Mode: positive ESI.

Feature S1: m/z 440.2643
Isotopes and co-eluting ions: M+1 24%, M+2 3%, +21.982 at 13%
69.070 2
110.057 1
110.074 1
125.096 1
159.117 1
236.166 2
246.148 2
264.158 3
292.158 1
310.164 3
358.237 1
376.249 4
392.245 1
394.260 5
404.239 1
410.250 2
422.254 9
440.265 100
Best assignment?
Ion formula C23H38NO7+; adduct and structure open. RT = 441 s Collision energy 32.
Assigned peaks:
69.070 = C5H9+
125.096 = C8H13O+
159.117 = C12H15+
236.166 = C14H22NO2+
358.237 = C22H32NO3+
376.249 = C22H34NO4+
392.245 = C22H34NO5+
394.260 = C22H36NO5+
422.254 = C23H36NO6+
440.265 = C23H38NO7+ (precursor)

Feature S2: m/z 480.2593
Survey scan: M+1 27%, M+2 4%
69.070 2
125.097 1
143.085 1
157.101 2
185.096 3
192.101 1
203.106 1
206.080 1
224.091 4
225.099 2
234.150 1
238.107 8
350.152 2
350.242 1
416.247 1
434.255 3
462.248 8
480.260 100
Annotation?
Ion formula C25H38NO8+; adduct and structure open. RT = 452 s Collision energy 32.
Assigned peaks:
69.070 = C5H9+
125.097 = C8H13O+
143.085 = C11H11+
157.101 = C12H13+
185.096 = C13H13O+
192.101 = C11H14NO2+
224.091 = C11H14NO4+
225.099 = C11H15NO4+•
238.107 = C12H16NO4+
350.152 = C22H22O4+•
434.255 = C24H36NO6+
462.248 = C25H36NO7+
480.260 = C25H38NO8+ (precursor)

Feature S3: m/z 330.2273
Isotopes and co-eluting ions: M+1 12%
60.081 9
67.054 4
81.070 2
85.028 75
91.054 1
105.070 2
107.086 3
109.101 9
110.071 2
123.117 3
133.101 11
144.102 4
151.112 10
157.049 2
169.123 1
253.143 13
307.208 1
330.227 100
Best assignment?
CAR 10:1;O, C17H31NO5, [M+H]+; acylcarnitine by its class-specific fragments. RT = 451 s Collision energy 32.
Assigned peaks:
60.081 = C3H10N+
67.054 = C5H7+
85.028 = C4H5O2+
109.101 = C8H13+
123.117 = C9H15+
133.101 = C10H13+
144.102 = C7H14NO2+
151.112 = C10H15O+
253.143 = C14H21O4+
330.227 = C17H32NO5+ (precursor)

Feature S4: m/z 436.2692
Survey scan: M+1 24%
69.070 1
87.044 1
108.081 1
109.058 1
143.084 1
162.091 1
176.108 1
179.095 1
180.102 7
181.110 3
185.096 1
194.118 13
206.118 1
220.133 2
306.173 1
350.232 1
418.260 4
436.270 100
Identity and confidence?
Best ion formula, uncertain: C24H38NO6+. RT = 452 s Collision energy 32.
Assigned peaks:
69.070 = C5H9+
87.044 = C4H7O2+
108.081 = C7H10N+
162.091 = C10H12NO+
176.108 = C11H14NO+
180.102 = C10H14NO2+
181.110 = C10H15NO2+•
185.096 = C13H13O+
194.118 = C11H16NO2+
206.118 = C12H16NO2+
220.133 = C13H18NO2+
350.232 = C20H32NO4+
418.260 = C24H36NO5+
436.270 = C24H38NO6+ (precursor)
Possible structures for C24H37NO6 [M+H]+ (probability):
CCC(CC1(C)CC(CC)C(C(CC)c2cc[n+](C)cc2C(=O)[O-])O1)C(O)CC(=O)O: 0.13
not listed: 0.87

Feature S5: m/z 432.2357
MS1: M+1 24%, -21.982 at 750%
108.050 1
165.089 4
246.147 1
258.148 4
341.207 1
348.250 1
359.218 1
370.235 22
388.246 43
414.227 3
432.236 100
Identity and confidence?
Likely formula C22H35NO6 ([M+Na]+, ion C22H35NNaO6+). RT = 451 s Collision energy 32.
Assigned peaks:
165.089 = C8H14NaO2+
258.148 = C14H21NNaO2+
370.235 = C21H33NNaO3+
388.246 = C21H35NNaO4+
432.236 = C22H35NNaO6+ (precursor)

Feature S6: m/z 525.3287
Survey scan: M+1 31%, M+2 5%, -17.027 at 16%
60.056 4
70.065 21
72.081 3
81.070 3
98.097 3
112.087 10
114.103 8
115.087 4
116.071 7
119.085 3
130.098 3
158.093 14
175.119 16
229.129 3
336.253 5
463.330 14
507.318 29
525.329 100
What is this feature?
Likely formula C26H44N4O7 ([M+H]+, ion C26H45N4O7+). RT = 446 s Collision energy 32.
Assigned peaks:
70.065 = C4H8N+
72.081 = C4H10N+
81.070 = C6H9+
98.097 = C6H12N+
112.087 = C5H10N3+
114.103 = C5H12N3+
115.087 = C5H11N2O+
116.071 = C5H10NO2+
119.085 = C9H11+
130.098 = C5H12N3O+
158.093 = C6H12N3O2+
175.119 = C6H15N4O2+
336.253 = C20H34NO3+
463.330 = C25H43N4O4+
507.318 = C26H43N4O6+
525.329 = C26H45N4O7+ (precursor)

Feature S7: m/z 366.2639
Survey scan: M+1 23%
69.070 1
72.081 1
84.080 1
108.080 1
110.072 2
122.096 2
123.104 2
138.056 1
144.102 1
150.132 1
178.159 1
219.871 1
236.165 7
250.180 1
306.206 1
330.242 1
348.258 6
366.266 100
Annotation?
Ion formula C21H36NO4+; adduct and structure open. RT = 443 s Collision energy 32.
Assigned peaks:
69.070 = C5H9+
72.081 = C4H10N+
84.080 = C5H10N+
108.080 = C7H10N+
122.096 = C8H12N+
138.056 = C7H8NO2+
144.102 = C7H14NO2+
178.159 = C12H20N+
236.165 = C14H22NO2+
250.180 = C15H24NO2+
306.206 = C18H28NO3+
330.242 = C21H32NO2+
366.266 = C21H36NO4+ (precursor)

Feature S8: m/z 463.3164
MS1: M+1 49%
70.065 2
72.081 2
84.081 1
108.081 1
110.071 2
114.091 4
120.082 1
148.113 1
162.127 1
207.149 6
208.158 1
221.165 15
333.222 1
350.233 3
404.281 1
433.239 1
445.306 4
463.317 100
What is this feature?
Best ion formula, uncertain: C26H43N2O5+. RT = 455 s Collision energy 32.
Assigned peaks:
70.065 = C4H8N+
72.081 = C4H10N+
84.081 = C5H10N+
108.081 = C7H10N+
114.091 = C6H12NO+
120.082 = C8H10N+
148.113 = C10H14N+
162.127 = C11H16N+
207.149 = C12H19N2O+
221.165 = C13H21N2O+
333.222 = C24H29O+
350.233 = C20H32NO4+
404.281 = C24H38NO4+
445.306 = C26H41N2O4+
463.317 = C26H43N2O5+ (precursor)

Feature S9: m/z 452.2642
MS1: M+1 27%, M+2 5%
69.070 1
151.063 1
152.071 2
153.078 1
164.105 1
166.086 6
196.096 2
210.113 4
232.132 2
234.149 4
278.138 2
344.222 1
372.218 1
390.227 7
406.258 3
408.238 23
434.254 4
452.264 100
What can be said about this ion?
Best ion formula, uncertain: C24H38NO7+. RT = 457 s Collision energy 32.
Assigned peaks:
69.070 = C5H9+
152.071 = C8H10NO2+
166.086 = C9H12NO2+
196.096 = C10H14NO3+
210.113 = C11H16NO3+
234.149 = C14H20NO2+
278.138 = C15H20NO4+
344.222 = C21H30NO3+
372.218 = C22H30NO4+
390.227 = C22H32NO5+
406.258 = C23H36NO5+
408.238 = C22H34NO6+
434.254 = C24H36NO6+
452.264 = C24H38NO7+ (precursor)

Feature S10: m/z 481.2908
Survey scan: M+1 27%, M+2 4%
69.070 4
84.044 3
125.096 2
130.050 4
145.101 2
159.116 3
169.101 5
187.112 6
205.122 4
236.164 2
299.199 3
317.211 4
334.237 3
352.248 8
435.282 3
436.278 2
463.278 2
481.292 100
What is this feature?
Ion formula C25H41N2O7+; adduct and structure open. RT = 449 s Collision energy 32.
Assigned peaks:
69.070 = C5H9+
84.044 = C4H6NO+
125.096 = C8H13O+
130.050 = C5H8NO3+
145.101 = C11H13+
159.116 = C12H15+
169.101 = C13H13+
187.112 = C13H15O+
205.122 = C13H17O2+
236.164 = C14H22NO2+
317.211 = C20H29O3+
334.237 = C20H32NO3+
352.248 = C20H34NO4+
481.292 = C25H41N2O7+ (precursor)

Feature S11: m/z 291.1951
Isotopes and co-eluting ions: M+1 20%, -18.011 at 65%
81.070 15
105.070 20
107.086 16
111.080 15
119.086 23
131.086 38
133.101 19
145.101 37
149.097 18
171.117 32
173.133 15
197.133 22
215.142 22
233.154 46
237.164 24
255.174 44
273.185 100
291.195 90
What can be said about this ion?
Ion formula C18H27O3+; adduct and structure open. RT = 453 s Collision energy 32.
Assigned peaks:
81.070 = C6H9+
105.070 = C8H9+
107.086 = C8H11+
111.080 = C7H11O+
119.086 = C9H11+
131.086 = C10H11+
133.101 = C10H13+
145.101 = C11H13+
149.097 = C10H13O+
171.117 = C13H15+
173.133 = C13H17+
197.133 = C15H17+
215.142 = C15H19O+
233.154 = C15H21O2+
237.164 = C18H21+
255.174 = C18H23O+
273.185 = C18H25O2+
291.195 = C18H27O3+ (precursor)

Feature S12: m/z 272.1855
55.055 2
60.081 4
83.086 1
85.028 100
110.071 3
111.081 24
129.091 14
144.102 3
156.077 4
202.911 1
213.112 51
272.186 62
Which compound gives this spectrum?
Ion formula C14H26NO4+; adduct and structure open. Likely class: Fatty Acyls. RT = 441 s Collision energy 32.
Assigned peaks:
60.081 = C3H10N+
85.028 = C4H5O2+
111.081 = C7H11O+
129.091 = C7H13O2+
213.112 = C11H17O4+
272.186 = C14H26NO4+ (precursor)

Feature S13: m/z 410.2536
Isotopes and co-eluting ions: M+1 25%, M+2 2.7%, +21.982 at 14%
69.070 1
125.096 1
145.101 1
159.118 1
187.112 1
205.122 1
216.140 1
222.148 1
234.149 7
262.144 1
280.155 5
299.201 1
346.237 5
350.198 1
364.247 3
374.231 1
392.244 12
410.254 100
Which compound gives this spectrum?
Likely formula C22H35NO6 ([M+H]+, ion C22H36NO6+). RT = 452 s Collision energy 32.
Assigned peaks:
69.070 = C5H9+
125.096 = C8H13O+
145.101 = C11H13+
187.112 = C13H15O+
205.122 = C13H17O2+
222.148 = C13H20NO2+
234.149 = C14H20NO2+
262.144 = C15H20NO3+
280.155 = C15H22NO4+
299.201 = C20H27O2+
346.237 = C21H32NO3+
364.247 = C21H34NO4+
392.244 = C22H34NO5+
410.254 = C22H36NO6+ (precursor)

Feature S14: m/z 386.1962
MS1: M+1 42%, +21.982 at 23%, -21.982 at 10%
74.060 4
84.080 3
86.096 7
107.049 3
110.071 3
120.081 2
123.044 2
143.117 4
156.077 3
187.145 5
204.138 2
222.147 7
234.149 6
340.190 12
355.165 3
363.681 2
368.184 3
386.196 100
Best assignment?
Ion formula C22H28NO5+; adduct and structure open. RT = 450 s Collision energy 32.
Assigned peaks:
74.060 = C3H8NO+
84.080 = C5H10N+
86.096 = C5H12N+
107.049 = C7H7O+
120.081 = C8H10N+
123.044 = C7H7O2+
204.138 = C13H18NO+
234.149 = C14H20NO2+
340.190 = C21H26NO3+
386.196 = C22H28NO5+ (precursor)

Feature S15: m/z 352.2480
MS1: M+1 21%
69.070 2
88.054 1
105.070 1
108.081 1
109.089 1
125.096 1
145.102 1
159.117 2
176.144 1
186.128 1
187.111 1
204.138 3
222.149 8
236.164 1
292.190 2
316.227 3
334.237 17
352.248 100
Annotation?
Ion formula C20H34NO4+; adduct and structure open. RT = 445 s Collision energy 32.
Assigned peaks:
69.070 = C5H9+
105.070 = C8H9+
108.081 = C7H10N+
125.096 = C8H13O+
145.102 = C11H13+
159.117 = C12H15+
176.144 = C12H18N+
186.128 = C13H16N+
187.111 = C13H15O+
204.138 = C13H18NO+
222.149 = C13H20NO2+
236.164 = C14H22NO2+
316.227 = C20H30NO2+
334.237 = C20H32NO3+
352.248 = C20H34NO4+ (precursor)

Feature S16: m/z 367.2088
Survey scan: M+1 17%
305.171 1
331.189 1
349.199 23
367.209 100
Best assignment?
Likely formula C18H32O6 ([M+Na]+, ion C18H32NaO6+). RT = 453 s Collision energy 32.
Assigned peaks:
349.199 = C18H30NaO5+
367.209 = C18H32NaO6+ (precursor)

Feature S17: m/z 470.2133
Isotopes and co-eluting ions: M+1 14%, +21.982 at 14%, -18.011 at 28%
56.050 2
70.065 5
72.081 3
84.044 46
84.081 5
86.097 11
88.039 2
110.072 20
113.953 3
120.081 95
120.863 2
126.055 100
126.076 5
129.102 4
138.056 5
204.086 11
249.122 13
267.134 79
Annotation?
Likely formula C21H31N3O9 ([M+H]+, ion C21H32N3O9+). Likely class: Carboxylic acids and derivatives. RT = 437 s Collision energy 32.
Assigned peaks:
70.065 = C4H8N+
84.044 = C4H6NO+
84.081 = C5H10N+
86.097 = C5H12N+
110.072 = C5H8N3+
120.081 = C8H10N+
126.055 = C6H8NO2+
129.102 = C6H13N2O+
138.056 = C7H8NO2+
267.134 = C13H19N2O4+
Possible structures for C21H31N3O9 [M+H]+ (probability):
CC(=O)NC1C(OC(C)C(NC(=O)C(N)Cc2ccccc2)C(=O)O)OC(CO)C(O)C1O (in silico): 0.11
CC(=O)NC1C(OC(C)C(N)C(=O)NC(Cc2ccccc2)C(=O)O)OC(CO)C(O)C1O (in silico): 0.03
not listed: 0.86

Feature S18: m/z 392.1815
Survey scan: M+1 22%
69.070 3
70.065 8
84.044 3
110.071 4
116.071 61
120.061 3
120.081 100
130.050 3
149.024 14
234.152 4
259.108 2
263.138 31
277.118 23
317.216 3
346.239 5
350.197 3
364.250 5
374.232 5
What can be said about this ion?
Likely formula C19H25N3O6 ([M+H]+, ion C19H26N3O6+). Likely class: Carboxylic acids and derivatives. RT = 450 s Collision energy 32.
Assigned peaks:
70.065 = C4H8N+
116.071 = C5H10NO2+
120.081 = C8H10N+
149.024 = C8H5O3+
277.118 = C14H17N2O4+
Possible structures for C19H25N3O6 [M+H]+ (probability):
NC(CCC(=O)NC(Cc1ccccc1)C(=O)N1CCCC1C(=O)O)C(=O)O (in silico): 0.20
not listed: 0.80

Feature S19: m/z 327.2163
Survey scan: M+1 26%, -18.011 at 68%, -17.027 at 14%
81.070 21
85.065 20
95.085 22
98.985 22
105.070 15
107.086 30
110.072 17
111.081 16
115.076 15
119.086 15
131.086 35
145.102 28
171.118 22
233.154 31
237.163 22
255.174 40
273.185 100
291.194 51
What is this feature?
Likely formula C18H30O5 ([M+H]+, ion C18H31O5+). RT = 453 s Collision energy 32.
Assigned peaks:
81.070 = C6H9+
85.065 = C5H9O+
95.085 = C7H11+
105.070 = C8H9+
107.086 = C8H11+
111.081 = C7H11O+
115.076 = C6H11O2+
119.086 = C9H11+
131.086 = C10H11+
145.102 = C11H13+
171.118 = C13H15+
233.154 = C15H21O2+
237.163 = C18H21+
255.174 = C18H23O+
273.185 = C18H25O2+

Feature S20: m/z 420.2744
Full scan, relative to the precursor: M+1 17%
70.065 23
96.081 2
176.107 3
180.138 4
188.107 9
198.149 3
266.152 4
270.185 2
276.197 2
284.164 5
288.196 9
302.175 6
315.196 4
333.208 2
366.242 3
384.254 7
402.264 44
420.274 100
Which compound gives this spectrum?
Ion formula C24H38NO5+; adduct and structure open. RT = 445 s Collision energy 32.
Assigned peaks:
70.065 = C4H8N+
96.081 = C6H10N+
176.107 = C11H14NO+
180.138 = C11H18NO+
188.107 = C12H14NO+
198.149 = C11H20NO2+
270.185 = C18H24NO+
276.197 = C17H26NO2+
288.196 = C18H26NO2+
302.175 = C18H24NO3+
315.196 = C20H27O3+
333.208 = C20H29O4+
366.242 = C24H32NO2+
384.254 = C24H34NO3+
402.264 = C24H36NO4+
420.274 = C24H38NO5+ (precursor)

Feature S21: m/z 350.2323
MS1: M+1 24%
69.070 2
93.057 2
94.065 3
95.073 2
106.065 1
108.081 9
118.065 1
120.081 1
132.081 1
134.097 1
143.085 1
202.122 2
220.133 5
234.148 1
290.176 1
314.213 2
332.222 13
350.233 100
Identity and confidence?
Ion formula C20H32NO4+; adduct and structure open. RT = 437 s Collision energy 32.
Assigned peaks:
69.070 = C5H9+
93.057 = C6H7N+•
94.065 = C6H8N+
106.065 = C7H8N+
108.081 = C7H10N+
118.065 = C8H8N+
120.081 = C8H10N+
132.081 = C9H10N+
134.097 = C9H12N+
143.085 = C11H11+
202.122 = C13H16NO+
220.133 = C13H18NO2+
234.148 = C14H20NO2+
290.176 = C17H24NO3+
314.213 = C20H28NO2+
332.222 = C20H30NO3+
350.233 = C20H32NO4+ (precursor)

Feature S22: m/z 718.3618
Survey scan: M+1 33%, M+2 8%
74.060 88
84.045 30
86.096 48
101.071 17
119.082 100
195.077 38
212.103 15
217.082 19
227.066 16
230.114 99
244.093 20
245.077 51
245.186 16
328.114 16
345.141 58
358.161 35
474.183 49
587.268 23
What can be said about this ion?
Likely formula C30H51N7O13 ([M+H]+, ion C30H52N7O13+). Likely class: Carboxylic acids and derivatives. RT = 457 s Collision energy 32.
Assigned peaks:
74.060 = C3H8NO+
84.045 = C4H6NO+
86.096 = C5H12N+
101.071 = C4H9N2O+
119.082 = C4H11N2O2+
195.077 = C9H11N2O3+
212.103 = C9H14N3O3+
217.082 = C8H13N2O5+
227.066 = C9H11N2O5+
230.114 = C9H16N3O4+
244.093 = C9H14N3O5+
245.077 = C9H13N2O6+
245.186 = C12H25N2O3+
328.114 = C13H18N3O7+
358.161 = C15H24N3O7+
474.183 = C18H28N5O10+
587.268 = C24H39N6O11+

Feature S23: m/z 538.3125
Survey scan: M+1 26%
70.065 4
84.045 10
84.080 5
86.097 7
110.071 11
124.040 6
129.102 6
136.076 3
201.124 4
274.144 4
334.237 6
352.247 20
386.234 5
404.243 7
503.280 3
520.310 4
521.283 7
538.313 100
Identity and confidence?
Level 4: C27H44N3O8+. RT = 457 s Collision energy 32.
Assigned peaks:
70.065 = C4H8N+
84.045 = C4H6NO+
84.080 = C5H10N+
86.097 = C5H12N+
110.071 = C5H8N3+
124.040 = C6H6NO2+
129.102 = C6H13N2O+
136.076 = C8H10NO+
201.124 = C9H17N2O3+
274.144 = C16H20NO3+
334.237 = C20H32NO3+
352.247 = C20H34NO4+
386.234 = C23H32NO4+
404.243 = C23H34NO5+
538.313 = C27H44N3O8+ (precursor)

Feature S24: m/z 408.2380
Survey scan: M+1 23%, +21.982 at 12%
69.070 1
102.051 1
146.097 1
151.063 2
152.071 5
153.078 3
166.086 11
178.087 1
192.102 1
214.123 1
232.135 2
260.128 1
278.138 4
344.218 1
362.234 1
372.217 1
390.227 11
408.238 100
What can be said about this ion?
Likely formula C22H33NO6 ([M+H]+, ion C22H34NO6+). RT = 443 s Collision energy 32.
Assigned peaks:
69.070 = C5H9+
146.097 = C10H12N+
151.063 = C8H9NO2+•
152.071 = C8H10NO2+
153.078 = C8H11NO2+•
166.086 = C9H12NO2+
178.087 = C10H12NO2+
192.102 = C11H14NO2+
214.123 = C14H16NO+
260.128 = C15H18NO3+
278.138 = C15H20NO4+
362.234 = C21H32NO4+
372.217 = C22H30NO4+
390.227 = C22H32NO5+
408.238 = C22H34NO6+ (precursor)

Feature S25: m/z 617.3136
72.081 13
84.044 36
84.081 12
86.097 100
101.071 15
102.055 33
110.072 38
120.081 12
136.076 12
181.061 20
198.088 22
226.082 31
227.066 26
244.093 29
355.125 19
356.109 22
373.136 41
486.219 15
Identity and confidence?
Likely formula C26H44N6O11 ([M+H]+, ion C26H45N6O11+). RT = 454 s Collision energy 32.
Assigned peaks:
72.081 = C4H10N+
84.044 = C4H6NO+
84.081 = C5H10N+
86.097 = C5H12N+
101.071 = C4H9N2O+
102.055 = C4H8NO2+
110.072 = C5H8N3+
120.081 = C8H10N+
136.076 = C8H10NO+
181.061 = C8H9N2O3+
198.088 = C8H12N3O3+
226.082 = C9H12N3O4+
227.066 = C9H11N2O5+
244.093 = C9H14N3O5+
356.109 = C14H18N3O8+
373.136 = C14H21N4O8+
486.219 = C20H32N5O9+

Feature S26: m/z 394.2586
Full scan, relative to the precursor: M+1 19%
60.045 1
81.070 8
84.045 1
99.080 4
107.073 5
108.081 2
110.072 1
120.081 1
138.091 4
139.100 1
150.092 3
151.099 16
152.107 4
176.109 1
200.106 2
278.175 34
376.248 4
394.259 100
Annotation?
Ion formula C22H36NO5+; adduct and structure open. RT = 457 s Collision energy 32.
Assigned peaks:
60.045 = C2H6NO+
81.070 = C6H9+
99.080 = C6H11O+
107.073 = C7H9N+•
108.081 = C7H10N+
138.091 = C8H12NO+
150.092 = C9H12NO+
151.099 = C9H13NO+•
152.107 = C9H14NO+
278.175 = C16H24NO3+
376.248 = C22H34NO4+
394.259 = C22H36NO5+ (precursor)

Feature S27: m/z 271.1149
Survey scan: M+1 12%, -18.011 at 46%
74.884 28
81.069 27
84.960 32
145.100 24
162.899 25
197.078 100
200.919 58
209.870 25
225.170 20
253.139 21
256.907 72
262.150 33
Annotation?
Unassigned. RT = 446 s Collision energy 32.

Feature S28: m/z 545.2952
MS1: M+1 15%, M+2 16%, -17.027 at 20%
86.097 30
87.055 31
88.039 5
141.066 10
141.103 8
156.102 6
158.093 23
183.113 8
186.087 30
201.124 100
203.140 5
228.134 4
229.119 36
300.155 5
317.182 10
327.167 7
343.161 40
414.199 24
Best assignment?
Likely formula C23H40N6O9 ([M+H]+, ion C23H41N6O9+). RT = 459 s Collision energy 32.
Assigned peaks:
86.097 = C5H12N+
87.055 = C3H7N2O+
88.039 = C3H6NO2+
141.066 = C6H9N2O2+
141.103 = C7H13N2O+
156.102 = C8H14NO2+
158.093 = C6H12N3O2+
183.113 = C9H15N2O2+
186.087 = C7H12N3O3+
201.124 = C9H17N2O3+
228.134 = C10H18N3O3+
229.119 = C10H17N2O4+
317.182 = C13H25N4O5+
327.167 = C14H23N4O5+
343.161 = C14H23N4O6+
414.199 = C17H28N5O7+

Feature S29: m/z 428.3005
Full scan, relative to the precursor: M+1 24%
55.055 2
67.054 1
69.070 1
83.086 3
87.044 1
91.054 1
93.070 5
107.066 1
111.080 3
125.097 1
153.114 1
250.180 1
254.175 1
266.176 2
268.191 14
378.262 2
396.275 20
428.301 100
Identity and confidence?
Likely formula C23H41NO6 ([M+H]+, ion C23H42NO6+). Likely class: Organooxygen compounds. RT = 437 s Collision energy 32.
Assigned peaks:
55.055 = C4H7+
83.086 = C6H11+
91.054 = C7H7+
93.070 = C7H9+
111.080 = C7H11O+
250.180 = C15H24NO2+
254.175 = C14H24NO3+
266.176 = C15H24NO3+
268.191 = C15H26NO3+
396.275 = C22H38NO5+
428.301 = C23H42NO6+ (precursor)
Possible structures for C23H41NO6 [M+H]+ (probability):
CCC1OC(=O)C(C)C(=O)C(C)C(C)C(C)(OC)CC(C)C(=N)C(C)C(O)C1(C)O: 0.06
CCC1OC(=O)C(C)C(=O)C(C)CC(C)(OC)CC(C)C(=NC)C(C)C(O)C1(C)O: 0.04
not listed: 0.90

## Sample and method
Organism: Homo sapiens
Mass spectrometer: Thermo Q Exactive HF-X Orbitrap
Material: seminal plasma
Clinical group: low semen quality
Birth outcome: Not-live birth
Sample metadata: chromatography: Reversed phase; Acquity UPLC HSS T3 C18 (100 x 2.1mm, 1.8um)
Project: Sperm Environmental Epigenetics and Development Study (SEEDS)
